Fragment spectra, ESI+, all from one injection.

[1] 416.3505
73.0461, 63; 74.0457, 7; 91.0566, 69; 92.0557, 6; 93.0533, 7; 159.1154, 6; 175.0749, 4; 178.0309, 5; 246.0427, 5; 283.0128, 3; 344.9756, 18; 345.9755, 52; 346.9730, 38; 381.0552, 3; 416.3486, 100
No confident match or formula. Retention 12.2 min.

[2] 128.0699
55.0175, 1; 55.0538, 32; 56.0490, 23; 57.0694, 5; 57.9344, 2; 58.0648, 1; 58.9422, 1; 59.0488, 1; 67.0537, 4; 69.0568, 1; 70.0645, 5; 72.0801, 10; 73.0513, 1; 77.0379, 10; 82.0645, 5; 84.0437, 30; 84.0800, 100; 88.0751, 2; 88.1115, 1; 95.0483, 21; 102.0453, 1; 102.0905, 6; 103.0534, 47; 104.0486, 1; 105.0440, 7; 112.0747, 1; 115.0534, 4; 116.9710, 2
Composition C6H10NO2+; not identified further. Retention 12.2 min.
Peak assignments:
m/z 84.0800 C5H10N+
m/z 84.0437 C4H6NO+
m/z 82.0645 C5H8N+
m/z 72.0801 C4H10N+
m/z 70.0645 C4H8N+
m/z 57.0694 C4H9+
m/z 56.0490 C3H6N+
m/z 55.0538 C4H7+

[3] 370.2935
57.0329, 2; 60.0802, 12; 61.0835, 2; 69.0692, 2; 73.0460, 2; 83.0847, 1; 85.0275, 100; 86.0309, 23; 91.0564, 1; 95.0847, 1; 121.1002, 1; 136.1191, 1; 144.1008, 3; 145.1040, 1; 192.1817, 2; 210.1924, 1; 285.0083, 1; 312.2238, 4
Lipid: CAR 14:1 (C21H39NO4, [M+H]+). Retention 12.4 min.
Peak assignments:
m/z 85.0275 C4H5O2+
m/z 60.0802 C3H10N+

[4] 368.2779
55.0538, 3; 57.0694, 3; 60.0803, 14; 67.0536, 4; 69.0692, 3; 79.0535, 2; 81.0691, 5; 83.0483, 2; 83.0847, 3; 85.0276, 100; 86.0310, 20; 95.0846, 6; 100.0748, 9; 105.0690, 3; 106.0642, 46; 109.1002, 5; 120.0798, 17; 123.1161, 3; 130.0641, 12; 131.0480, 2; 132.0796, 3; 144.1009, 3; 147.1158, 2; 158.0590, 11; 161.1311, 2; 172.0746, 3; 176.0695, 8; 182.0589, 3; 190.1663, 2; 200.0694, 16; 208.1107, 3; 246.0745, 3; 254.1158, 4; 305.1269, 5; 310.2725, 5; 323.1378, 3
Composition C21H38NO4+; not identified further. Likely class: Fatty Acyls. Retention 12.4 min.
Peak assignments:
m/z 310.2725 C19H36NO2+
m/z 176.0695 C10H10NO2+
m/z 158.0590 C10H8NO+
m/z 130.0641 C9H8N+
m/z 120.0798 C8H10N+
m/z 109.1002 C8H13+
m/z 106.0642 C7H8N+
m/z 100.0748 C5H10NO+
m/z 95.0846 C7H11+
m/z 85.0276 C4H5O2+
m/z 81.0691 C6H9+
m/z 60.0803 C3H10N+

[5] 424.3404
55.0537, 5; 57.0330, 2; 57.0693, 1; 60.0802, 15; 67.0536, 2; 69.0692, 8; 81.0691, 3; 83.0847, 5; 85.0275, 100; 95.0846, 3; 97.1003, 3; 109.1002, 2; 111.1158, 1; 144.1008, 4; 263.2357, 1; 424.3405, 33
Composition C25H46NO4+; not identified further. Retention 12.4 min.
Peak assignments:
m/z 424.3405 C25H46NO4+ (precursor)
m/z 144.1008 C7H14NO2+
m/z 85.0275 C4H5O2+
m/z 83.0847 C6H11+
m/z 69.0692 C5H9+
m/z 60.0802 C3H10N+
m/z 55.0537 C4H7+

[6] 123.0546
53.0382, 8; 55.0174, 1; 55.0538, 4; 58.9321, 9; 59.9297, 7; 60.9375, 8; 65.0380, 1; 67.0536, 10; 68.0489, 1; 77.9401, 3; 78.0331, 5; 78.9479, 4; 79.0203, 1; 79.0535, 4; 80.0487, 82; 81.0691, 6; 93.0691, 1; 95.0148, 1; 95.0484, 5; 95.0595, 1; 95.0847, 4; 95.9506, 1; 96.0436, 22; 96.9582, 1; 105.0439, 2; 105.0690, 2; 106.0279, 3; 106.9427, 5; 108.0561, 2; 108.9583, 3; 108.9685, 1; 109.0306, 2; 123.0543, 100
Level 3: C6H6N2O | [M+H]+ | Nicotinamide or isomer | NC(=O)c1cccnc1 Alternative with the same formula: Isonicotinamide (NC(=O)c1ccncc1). Retention 12.2 min.
Peak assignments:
m/z 123.0543 C6H7N2O+ (precursor)
m/z 106.0279 C6H4NO+
m/z 105.0439 C6H5N2+
m/z 96.0436 C5H6NO+
m/z 80.0487 C5H6N+
m/z 78.0331 C5H4N+
m/z 68.0489 C4H6N+
m/z 53.0382 C4H5+

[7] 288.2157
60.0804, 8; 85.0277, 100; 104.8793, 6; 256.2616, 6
Composition C15H30NO4+; not identified further. Retention 12.2 min.
Peak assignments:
m/z 85.0277 C4H5O2+
m/z 60.0804 C3H10N+

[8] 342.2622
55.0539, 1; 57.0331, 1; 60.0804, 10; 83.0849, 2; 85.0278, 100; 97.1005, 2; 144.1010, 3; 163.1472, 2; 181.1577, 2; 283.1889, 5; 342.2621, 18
Lipid: CAR 12:1 (C19H35NO4, [M+H]+). Retention 12.4 min.
Peak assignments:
m/z 342.2621 C19H36NO4+ (precursor)
m/z 283.1889 C16H27O4+
m/z 85.0278 C4H5O2+
m/z 60.0804 C3H10N+

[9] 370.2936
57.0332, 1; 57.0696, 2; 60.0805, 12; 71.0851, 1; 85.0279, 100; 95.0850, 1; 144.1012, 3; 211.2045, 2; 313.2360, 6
Composition C21H40NO4+; not identified further. Likely class: Fatty Acyls. Retention 12.4 min.
Peak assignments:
m/z 313.2360 C18H33O4+
m/z 85.0279 C4H5O2+
m/z 60.0805 C3H10N+

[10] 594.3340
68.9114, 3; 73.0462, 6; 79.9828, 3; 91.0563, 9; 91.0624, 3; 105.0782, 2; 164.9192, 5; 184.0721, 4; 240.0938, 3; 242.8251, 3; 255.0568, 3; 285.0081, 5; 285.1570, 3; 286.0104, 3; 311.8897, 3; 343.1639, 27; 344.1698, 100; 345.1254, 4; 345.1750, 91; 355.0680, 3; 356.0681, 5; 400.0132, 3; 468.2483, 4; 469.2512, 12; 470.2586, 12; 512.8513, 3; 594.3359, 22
Not annotated. Retention 12.2 min.

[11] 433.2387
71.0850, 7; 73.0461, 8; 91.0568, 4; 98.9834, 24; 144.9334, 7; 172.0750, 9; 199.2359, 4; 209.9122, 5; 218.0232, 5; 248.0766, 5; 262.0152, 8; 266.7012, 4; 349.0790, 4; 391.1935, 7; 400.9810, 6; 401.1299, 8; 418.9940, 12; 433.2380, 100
No annotation. Retention 12.2 min.

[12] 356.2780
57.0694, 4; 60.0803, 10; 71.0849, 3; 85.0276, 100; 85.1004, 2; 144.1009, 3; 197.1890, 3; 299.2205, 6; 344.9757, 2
Composition C20H38NO4+; not identified further. Likely class: Fatty Acyls. Retention 12.4 min.
Peak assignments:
m/z 85.0276 C4H5O2+
m/z 60.0803 C3H10N+
m/z 57.0694 C4H9+

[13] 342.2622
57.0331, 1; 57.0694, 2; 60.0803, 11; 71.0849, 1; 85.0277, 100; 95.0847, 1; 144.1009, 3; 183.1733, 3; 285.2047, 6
Composition C19H36NO4+; not identified further. Likely class: Fatty Acyls. Retention 12.4 min.
Peak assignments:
m/z 285.2047 C16H29O4+
m/z 85.0277 C4H5O2+
m/z 60.0803 C3H10N+

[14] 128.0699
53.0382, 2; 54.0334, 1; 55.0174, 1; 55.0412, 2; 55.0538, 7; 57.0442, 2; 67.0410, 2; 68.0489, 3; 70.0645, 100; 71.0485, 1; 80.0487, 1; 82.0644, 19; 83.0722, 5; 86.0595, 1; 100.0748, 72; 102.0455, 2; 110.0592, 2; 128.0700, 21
Composition C6H10NO2+; not identified further. Retention 12.2 min.
Peak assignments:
m/z 128.0700 C6H10NO2+ (precursor)
m/z 100.0748 C5H10NO+
m/z 82.0644 C5H8N+
m/z 70.0645 C4H8N+
m/z 55.0538 C4H7+

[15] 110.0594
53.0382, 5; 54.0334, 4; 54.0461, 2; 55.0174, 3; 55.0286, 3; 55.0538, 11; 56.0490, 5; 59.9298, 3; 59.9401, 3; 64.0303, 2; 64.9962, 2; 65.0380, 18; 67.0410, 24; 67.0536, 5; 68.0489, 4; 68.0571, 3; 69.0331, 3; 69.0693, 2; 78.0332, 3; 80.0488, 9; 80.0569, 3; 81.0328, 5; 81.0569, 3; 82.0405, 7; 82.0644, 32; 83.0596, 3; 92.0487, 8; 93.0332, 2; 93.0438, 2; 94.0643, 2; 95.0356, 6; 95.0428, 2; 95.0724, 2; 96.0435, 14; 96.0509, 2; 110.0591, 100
Likely formula C6H7NO ([M+H]+, ion C6H8NO+). Retention 12.2 min.
Peak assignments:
m/z 110.0591 C6H8NO+ (precursor)
m/z 96.0435 C5H6NO+
m/z 95.0356 C5H5NO+•
m/z 93.0332 C6H5O+
m/z 92.0487 C6H6N+
m/z 82.0644 C5H8N+
m/z 81.0328 C5H5O+
m/z 80.0488 C5H6N+
m/z 78.0332 C5H4N+
m/z 69.0331 C4H5O+
m/z 68.0489 C4H6N+
m/z 67.0536 C5H7+
m/z 65.0380 C5H5+
m/z 56.0490 C3H6N+
m/z 55.0538 C4H7+
m/z 55.0174 C3H3O+
m/z 54.0334 C3H4N+
m/z 53.0382 C4H5+

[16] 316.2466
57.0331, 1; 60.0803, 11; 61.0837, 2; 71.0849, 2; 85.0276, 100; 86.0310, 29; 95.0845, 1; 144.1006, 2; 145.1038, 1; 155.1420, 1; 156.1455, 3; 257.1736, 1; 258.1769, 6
CAR 10:0, C17H33NO4, [M+H]+ (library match). Retention 12.3 min.
Peak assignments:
m/z 144.1006 C7H14NO2+
m/z 85.0276 C4H5O2+
m/z 71.0849 C5H11+
m/z 60.0803 C3H10N+
m/z 57.0331 C3H5O+

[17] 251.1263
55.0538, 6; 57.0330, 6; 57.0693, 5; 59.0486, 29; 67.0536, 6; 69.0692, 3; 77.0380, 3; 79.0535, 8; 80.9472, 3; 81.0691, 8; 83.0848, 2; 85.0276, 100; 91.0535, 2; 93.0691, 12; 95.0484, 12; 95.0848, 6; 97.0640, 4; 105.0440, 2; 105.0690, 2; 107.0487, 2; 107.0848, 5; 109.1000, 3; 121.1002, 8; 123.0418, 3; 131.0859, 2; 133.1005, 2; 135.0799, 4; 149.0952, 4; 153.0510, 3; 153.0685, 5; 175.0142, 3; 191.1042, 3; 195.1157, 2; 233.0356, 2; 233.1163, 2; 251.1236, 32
Composition C14H19O4+; not identified further. Retention 12.2 min.
Peak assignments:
m/z 251.1236 C14H19O4+ (precursor)
m/z 153.0685 C12H9+
m/z 149.0952 C10H13O+
m/z 121.1002 C9H13+
m/z 107.0848 C8H11+
m/z 97.0640 C6H9O+
m/z 95.0848 C7H11+
m/z 95.0484 C6H7O+
m/z 93.0691 C7H9+
m/z 85.0276 C4H5O2+
m/z 81.0691 C6H9+
m/z 79.0535 C6H7+
m/z 67.0536 C5H7+
m/z 59.0486 C3H7O+
m/z 57.0693 C4H9+
m/z 57.0330 C3H5O+
m/z 55.0538 C4H7+
Candidates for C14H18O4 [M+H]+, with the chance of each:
C=C(CO)C(=O)OC1CC2CC1C1C2CC2OC21 (0.06)
C=C(CO)C(=O)OC1CC2CC1C1CC3OC3C21 (0.04)
not listed (0.90)

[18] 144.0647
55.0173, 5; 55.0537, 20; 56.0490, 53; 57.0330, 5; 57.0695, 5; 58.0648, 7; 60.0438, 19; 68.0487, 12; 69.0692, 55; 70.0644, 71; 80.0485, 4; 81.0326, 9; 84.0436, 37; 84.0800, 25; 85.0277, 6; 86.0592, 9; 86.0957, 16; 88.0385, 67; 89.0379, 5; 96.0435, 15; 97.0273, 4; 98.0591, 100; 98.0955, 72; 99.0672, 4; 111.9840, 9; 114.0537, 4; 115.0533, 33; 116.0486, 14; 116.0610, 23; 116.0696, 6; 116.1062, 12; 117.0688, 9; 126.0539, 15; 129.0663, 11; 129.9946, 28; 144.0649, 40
Composition C6H10NO3+; not identified further. Retention 12.2 min.
Peak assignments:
m/z 144.0649 C6H10NO3+ (precursor)
m/z 126.0539 C6H8NO2+
m/z 116.0696 C5H10NO2+
m/z 114.0537 C5H8NO2+
m/z 98.0591 C5H8NO+
m/z 97.0273 C5H5O2+
m/z 96.0435 C5H6NO+
m/z 88.0385 C3H6NO2+
m/z 86.0592 C4H8NO+
m/z 85.0277 C4H5O2+
m/z 84.0436 C4H6NO+
m/z 81.0326 C5H5O+
m/z 80.0485 C5H6N+
m/z 70.0644 C4H8N+
m/z 69.0692 C5H9+
m/z 68.0487 C4H6N+
m/z 60.0438 C2H6NO+
m/z 58.0648 C3H8N+
m/z 57.0695 C4H9+
m/z 57.0330 C3H5O+
m/z 56.0490 C3H6N+
m/z 55.0537 C4H7+
m/z 55.0173 C3H3O+

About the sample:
Organism or sample type: Homo sapiens
Acquired on: Orbitrap Fusion Lumos
Study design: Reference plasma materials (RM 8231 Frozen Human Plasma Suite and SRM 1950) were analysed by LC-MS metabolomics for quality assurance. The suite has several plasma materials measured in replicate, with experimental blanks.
Method: C18 HSS T3, positive mode
Extract: cold ethanol protein precipitation
Material: plasma (NIST SRM 1950)
Title: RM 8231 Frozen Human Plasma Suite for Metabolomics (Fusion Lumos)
